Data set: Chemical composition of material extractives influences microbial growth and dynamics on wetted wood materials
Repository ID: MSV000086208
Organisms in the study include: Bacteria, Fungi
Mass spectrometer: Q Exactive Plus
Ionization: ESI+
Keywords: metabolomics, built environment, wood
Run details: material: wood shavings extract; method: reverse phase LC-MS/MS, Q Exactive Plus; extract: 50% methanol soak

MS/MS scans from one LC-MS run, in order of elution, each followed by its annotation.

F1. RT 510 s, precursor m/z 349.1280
strong (>30%): 125.0595 [C7H9O2+] 153.0543 [C8H9O3+]
medium (5-30%): 65.0385 [C5H5+] 93.0335 [C6H5O+] 111.0437 [C6H7O2+] 123.0437 [C7H7O2+] 137.0592 [C8H9O2+]
weak (<5%): 147.0439 [C9H7O2+] 149.0592 151.0383 168.9083 177.0547 178.0613 181.0490
Result: Ion formula probably C18H21O7+. (p = 0.86)

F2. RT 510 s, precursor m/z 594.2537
strong (>30%): 137.0597 [C8H9O2+] 165.0546 [C9H9O3+] 197.0808 [C10H13O4+]
medium (5-30%): 109.0648 [C7H9O+] 133.0283 [C8H5O2+] 135.0441 [C8H7O2+] 149.0597 [C9H9O2+] 167.0702 [C9H11O3+]
weak (<5%): 91.0539 107.0490 123.0442 198.0846 301.1073 331.1170
Result: C29H40NO12+; most likely C29H36O12 as [M+NH4]+. No structure assigned. Class: Dibenzylbutane lignans. (p = 0.99)

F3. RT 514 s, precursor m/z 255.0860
strong (>30%): 168.0774 [C9H12O3+•] 209.0799 [C11H13O4+] 237.0751 [C12H13O5+]
medium (5-30%): 149.0596 [C9H9O2+] 153.0547 [C8H9O3+] 181.0497 [C9H9O4+] 191.0696 [C11H11O3+] 193.0876 196.0733 [C10H12O4+•] 207.0683 214.2169
Result: C12H15O6+; most likely C12H14O6 as [M+H]+. No structure assigned. (p = 0.96)

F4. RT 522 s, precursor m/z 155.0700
strong (>30%): 72.9370 95.0489 [C6H7O+] 113.9635 123.0439 [C7H7O2+]
medium (5-30%): 67.0542 [C5H7+] 77.0384 [C6H5+] 95.0854 96.0523 109.1011 140.0463 [C7H8O3+•] 155.0700 [C8H11O3+ (precursor)]
weak (<5%): 111.0443 114.0912 127.9795
Result: Composition C8H11O3+; not identified further. Possibly formed in the source. (p = 1.00)

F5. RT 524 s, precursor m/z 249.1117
strong (>30%): 159.0802 [C11H11O+] 249.1116 [C14H17O4+ (precursor)]
medium (5-30%): 129.0696 [C10H9+] 131.0853 [C10H11+] 157.0645 [C11H9O+] 161.0959 [C11H13O+] 171.0802 [C12H11O+] 187.0750 [C12H11O2+] 189.0909 [C12H13O2+] 199.0750 [C13H11O2+] 204.0779 [C12H12O3+•] 216.0784 [C13H12O3+•] 221.1172 231.1010 [C14H15O3+]
Result: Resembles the [M+H-H2O]+ spectrum of 1-[3-hydroxy-2-(2-hydroxypropan-2-yl)-2,3-dihydro-1-benzofuran-5-yl]ethanone (CC(=O)c1ccc2c(c1)C(O)C(C(C)(C)O)O2, m/z 219.1016); the precursor differs by +CH2O. That gives C14H17O4+. The link is tentative.

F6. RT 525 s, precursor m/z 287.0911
strong (>30%): 147.0438 [C9H7O2+] 255.0653 [C15H11O4+]
medium (5-30%): 69.0697 [C5H9+] 177.0549 [C10H9O3+] 181.0639 [C13H9O+] 209.0594 [C14H9O2+] 227.0708 [C14H11O3+] 237.0553 [C15H9O3+] 241.0860 [C15H13O3+] 269.0814 [C16H13O4+] 287.0905 [C16H15O5+ (precursor)]
weak (<5%): 111.1166 123.0441 [C7H7O2+] 153.0185 [C7H5O4+]
Result: Composition C16H15O5+; not identified further. (p = 1.00).
Chance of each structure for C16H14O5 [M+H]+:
  Melilitocarpan B, COc1ccc2c(c1O)OCC1c3ccc(O)cc3OC21, p=10%
  other, p=90%

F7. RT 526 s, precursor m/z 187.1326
strong (>30%): 71.0491 [C4H7O+] 85.0647 [C5H9O+] 109.1012 [C8H13+] 133.1009 [C10H13+] 151.1116 [C10H15O+]
medium (5-30%): 67.0543 [C5H7+] 81.0698 [C6H9+] 91.0542 [C7H7+] 105.0697 [C8H9+] 107.0852 [C8H11+] 116.9518 128.9506 163.9394 169.1223 [C10H17O2+]
Result: Composition C10H19O3+; not identified further. (p = 0.94)

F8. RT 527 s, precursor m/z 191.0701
strong (>30%): 59.0493 [C3H7O+] 105.9627 149.0231 [C8H5O3+]
medium (5-30%): 57.0699 103.0542 [C8H7+] 131.0492 [C9H7O+] 148.0516 149.9525 163.0756 [C10H11O2+] 191.0699 [C11H11O3+ (precursor)]
weak (<5%): 73.0645 118.0417 150.0261 153.9020
Result: Composition C11H11O3+; not identified further. (p = 0.97)

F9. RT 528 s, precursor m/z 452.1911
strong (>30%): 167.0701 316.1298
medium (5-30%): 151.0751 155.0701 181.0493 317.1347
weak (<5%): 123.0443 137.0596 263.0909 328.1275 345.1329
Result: Unknown.

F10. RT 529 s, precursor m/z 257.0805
strong (>30%): 123.0439 [C7H7O2+]
medium (5-30%): 147.0441 [C9H7O2+] 257.0802 [C15H13O4+ (precursor)]
weak (<5%): 101.0056 181.0502 239.0699
Result: C15H13O4+; most likely C15H12O4 as [M+H]+. No structure assigned. (p = 0.87)

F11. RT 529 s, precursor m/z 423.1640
strong (>30%): 140.0466 [C7H8O3+•] 155.0700 [C8H11O3+] 181.0493 [C9H9O4+] 209.0804 [C11H13O4+] 227.0909 [C11H15O5+]
medium (5-30%): 123.0441 [C7H7O2+] 137.0596 [C8H9O2+] 151.0387 [C8H7O3+] 153.0540 [C8H9O3+] 167.0701 [C9H11O3+] 249.1121 [C14H17O4+] 250.1149 286.1195 [C17H18O4+•]
weak (<5%): 287.1225
Result: C21H27O9+; most likely C21H26O9 as [M+H]+. No structure assigned. (p = 0.83).
Chance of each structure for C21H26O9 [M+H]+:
  COc1cc(C(O)C(CO)Oc2c(OC)cc(C(=O)CCO)cc2OC)ccc1O, p=34%
  other, p=66%

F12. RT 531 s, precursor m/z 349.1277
strong (>30%): 151.0389 [C8H7O3+] 207.0651 [C11H11O4+]
medium (5-30%): 137.0593 [C8H9O2+] 149.0598 [C9H9O2+] 151.0750 [C9H11O2+] 153.0549 [C8H9O3+] 167.0703 [C9H11O3+] 177.0547 [C10H9O3+] 179.0705 [C10H11O3+] 181.0494 [C9H9O4+] 211.0755 [C14H11O2+] 243.1015 [C15H15O3+] 271.0966 [C16H15O4+] 303.1222 [C17H19O5+]
Result: Composition C18H21O7+; not identified further. (p = 1.00)
